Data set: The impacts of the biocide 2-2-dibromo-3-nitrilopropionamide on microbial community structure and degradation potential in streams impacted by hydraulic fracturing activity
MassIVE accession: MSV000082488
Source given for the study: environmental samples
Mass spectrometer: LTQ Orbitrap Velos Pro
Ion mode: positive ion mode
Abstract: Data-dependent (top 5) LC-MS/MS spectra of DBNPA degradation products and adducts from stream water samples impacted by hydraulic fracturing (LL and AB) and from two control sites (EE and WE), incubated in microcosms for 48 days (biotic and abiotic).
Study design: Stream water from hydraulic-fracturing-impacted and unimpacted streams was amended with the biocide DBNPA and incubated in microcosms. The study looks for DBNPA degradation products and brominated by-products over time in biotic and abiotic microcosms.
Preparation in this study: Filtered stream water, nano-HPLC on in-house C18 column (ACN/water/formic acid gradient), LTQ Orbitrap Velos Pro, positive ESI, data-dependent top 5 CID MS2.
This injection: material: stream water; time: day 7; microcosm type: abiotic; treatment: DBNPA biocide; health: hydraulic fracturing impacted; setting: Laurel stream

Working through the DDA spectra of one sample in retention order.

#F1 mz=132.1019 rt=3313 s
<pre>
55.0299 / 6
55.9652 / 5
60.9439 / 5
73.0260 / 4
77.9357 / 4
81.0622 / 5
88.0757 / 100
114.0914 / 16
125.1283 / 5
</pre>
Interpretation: Likely formula C6H13NO2 ([M+H]+, ion C6H14NO2+). Confidence 0.92.
Peak formulas, by exact mass: m/z 88.0757 C4H10NO+ (loss of C2H4O); m/z 114.0914 C6H12NO+ (loss of H2O)

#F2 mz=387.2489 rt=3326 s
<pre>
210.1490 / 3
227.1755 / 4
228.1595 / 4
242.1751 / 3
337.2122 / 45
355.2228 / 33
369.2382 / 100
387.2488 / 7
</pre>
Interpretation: Likely formula C19H34N2O6 ([M+H]+, ion C19H35N2O6+). Confidence 0.99.
Peak formulas, by exact mass: m/z 227.1755 C12H23N2O2+; m/z 337.2122 C18H29N2O4+ (loss of CH6O2); m/z 355.2228 C18H31N2O5+ (loss of CH4O); m/z 369.2382 C19H33N2O5+ (loss of H2O); m/z 387.2488 C19H35N2O6+ (precursor)
Candidates for C19H34N2O6 [M+H]+, with the chance of each: COC(=O)CCCCC(=O)NCCCCCCNC(=O)CCCCC(=O)O (in silico) (0.14); something else (0.86)

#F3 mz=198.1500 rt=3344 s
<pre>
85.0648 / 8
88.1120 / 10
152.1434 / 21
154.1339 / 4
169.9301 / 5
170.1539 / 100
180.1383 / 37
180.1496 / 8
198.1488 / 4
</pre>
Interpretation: Composition C11H20NO2+; not identified further. Confidence 0.99.
Peak formulas, by exact mass: m/z 85.0648 C5H9O+; m/z 88.1120 C5H14N+; m/z 152.1434 C10H18N+ (loss of CH2O2); m/z 170.1539 C10H20NO+ (loss of CO); m/z 180.1383 C11H18NO+ (loss of H2O); m/z 198.1488 C11H20NO2+ (precursor)
